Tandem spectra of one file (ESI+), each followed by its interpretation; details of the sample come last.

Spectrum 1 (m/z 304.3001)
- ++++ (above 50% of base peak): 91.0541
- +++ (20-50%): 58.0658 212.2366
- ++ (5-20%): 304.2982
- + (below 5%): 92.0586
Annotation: Benzododecinium, CCCCCCCCCCCC[N+](C)(C)Cc1ccccc1 or a close isomer (C21H38N, [M]+). Likely class: Benzene and substituted derivatives. Retention 1.0 min.
Fragment ions: 58.0658 C3H8N+ | 91.0541 C7H7+ | 212.2366 C14H30N+ | 304.2982 C21H38N+ (precursor)
Chance of each structure for C21H38N [M]+: 0.97 Benzododecinium, CCCCCCCCCCCC[N+](C)(C)Cc1ccccc1 | 0.03 something else

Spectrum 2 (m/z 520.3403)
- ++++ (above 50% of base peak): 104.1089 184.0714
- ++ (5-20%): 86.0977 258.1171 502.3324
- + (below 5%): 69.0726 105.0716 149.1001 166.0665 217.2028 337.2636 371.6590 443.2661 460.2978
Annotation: C26H50NO7P, seen as [M+H]+: LPC 18:2. Compound class: lysophosphatidylcholine. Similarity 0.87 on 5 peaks. Retention 1.3 min.
Fragment ions: 184.0714 C9H12O4+•

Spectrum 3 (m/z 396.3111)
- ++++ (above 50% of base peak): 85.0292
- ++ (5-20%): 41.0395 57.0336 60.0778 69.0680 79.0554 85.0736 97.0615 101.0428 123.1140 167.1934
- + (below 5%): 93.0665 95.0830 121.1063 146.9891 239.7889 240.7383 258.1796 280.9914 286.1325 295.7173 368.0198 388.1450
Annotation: Composition C23H42NO4+; not identified further. Likely class: Fatty Acyls. Retention 1.0 min.
Fragment ions: 41.0395 C3H5+ | 57.0336 C3H5O+ | 85.0292 C4H5O2+

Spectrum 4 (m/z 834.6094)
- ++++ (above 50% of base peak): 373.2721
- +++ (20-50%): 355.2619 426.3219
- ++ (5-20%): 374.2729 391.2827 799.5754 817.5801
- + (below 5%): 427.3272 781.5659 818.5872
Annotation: Composition C48H84NO10+; not identified further. Retention 0.8 min.
Fragment ions: 355.2619 C24H35O2+ | 373.2721 C24H37O3+ | 391.2827 C24H39O4+ | 426.3219 C24H44NO5+ | 799.5754 C48H79O9+ | 817.5801 C48H81O10+

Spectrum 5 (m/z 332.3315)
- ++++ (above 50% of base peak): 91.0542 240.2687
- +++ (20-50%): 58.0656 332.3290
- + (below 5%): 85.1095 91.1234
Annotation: Composition C23H42N+; not identified further. Likely class: Benzene and substituted derivatives. Retention 1.6 min.
Fragment ions: 58.0656 C3H8N+ | 91.0542 C7H7+ | 240.2687 C16H34N+ | 332.3290 C23H42N+ (precursor)

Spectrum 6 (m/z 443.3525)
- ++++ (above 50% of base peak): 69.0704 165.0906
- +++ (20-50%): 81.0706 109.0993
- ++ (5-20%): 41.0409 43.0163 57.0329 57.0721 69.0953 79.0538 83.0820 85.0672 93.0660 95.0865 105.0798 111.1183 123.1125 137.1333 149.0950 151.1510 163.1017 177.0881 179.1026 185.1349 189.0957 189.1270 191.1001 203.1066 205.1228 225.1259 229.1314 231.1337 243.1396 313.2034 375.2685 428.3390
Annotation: Composition C29H47O3+; not identified further. Retention 1.3 min.
Fragment ions: 57.0329 C3H5O+ | 69.0704 C5H9+ | 79.0538 C6H7+ | 81.0706 C6H9+ | 149.0950 C10H13O+ | 165.0906 C10H13O2+ | 189.1270 C13H17O+ | 203.1066 C13H15O2+ | 205.1228 C13H17O2+ | 225.1259 C16H17O+
Chance of each structure for C29H46O3 [M+H]+: 0.25 7-Oxocholesteryl acetate, CC(=O)OC1CCC2(C)C(=CC(=O)C3C2CCC2(C)C(C(C)CCCC(C)C)CCC32)C1 | 0.75 something else

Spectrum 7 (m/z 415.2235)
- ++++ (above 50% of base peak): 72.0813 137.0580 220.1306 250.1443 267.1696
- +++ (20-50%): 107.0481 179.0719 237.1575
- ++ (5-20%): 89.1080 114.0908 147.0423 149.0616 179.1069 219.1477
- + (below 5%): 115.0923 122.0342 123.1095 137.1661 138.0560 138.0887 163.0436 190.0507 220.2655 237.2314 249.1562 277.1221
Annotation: Ion C23H31N2O5+, likely [M+H]+ of C23H30N2O5; structure open. Likely class: Phenols. Retention 0.5 min.
Fragment ions: 72.0813 C4H10N+ | 89.1080 C4H13N2+ | 107.0481 C7H7O+ | 114.0908 C6H12NO+ | 179.0719 C13H9N+• | 179.1069 C11H15O2+ | 190.0507 C10H8NO3+ | 219.1477 C13H19N2O+ | 250.1443 C14H20NO3+ | 267.1696 C14H23N2O3+
Chance of each structure for C23H30N2O5 [M+H]+: 0.21 COc1cc(CCC(=O)NCCCCNC(=O)CCc2ccc(O)cc2)ccc1O (in silico) | 0.79 something else

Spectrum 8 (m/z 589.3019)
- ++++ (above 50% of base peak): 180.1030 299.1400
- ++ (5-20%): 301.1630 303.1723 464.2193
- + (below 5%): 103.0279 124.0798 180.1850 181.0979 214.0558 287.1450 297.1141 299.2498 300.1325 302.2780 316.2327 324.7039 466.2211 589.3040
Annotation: Ion C33H41N4O6+, likely [M+H]+ of C33H40N4O6; structure open. Likely class: Tetrapyrroles and derivatives. Retention 1.1 min.
Fragment ions: 299.1400 C17H19N2O3+ | 301.1630 C15H25O6+ | 589.3040 C33H41N4O6+ (precursor)

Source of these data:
Sample origin: Canis lupus familiaris
Sample metadata: material: colon contents (pooled); method: LC-QTOF CSH column, positive mode, MS/MS
Study: Metabolomics Workbench ST000328 - GNPS - Primary metabolites at different points along dog gastrointestinal tract (CSH chromatography)
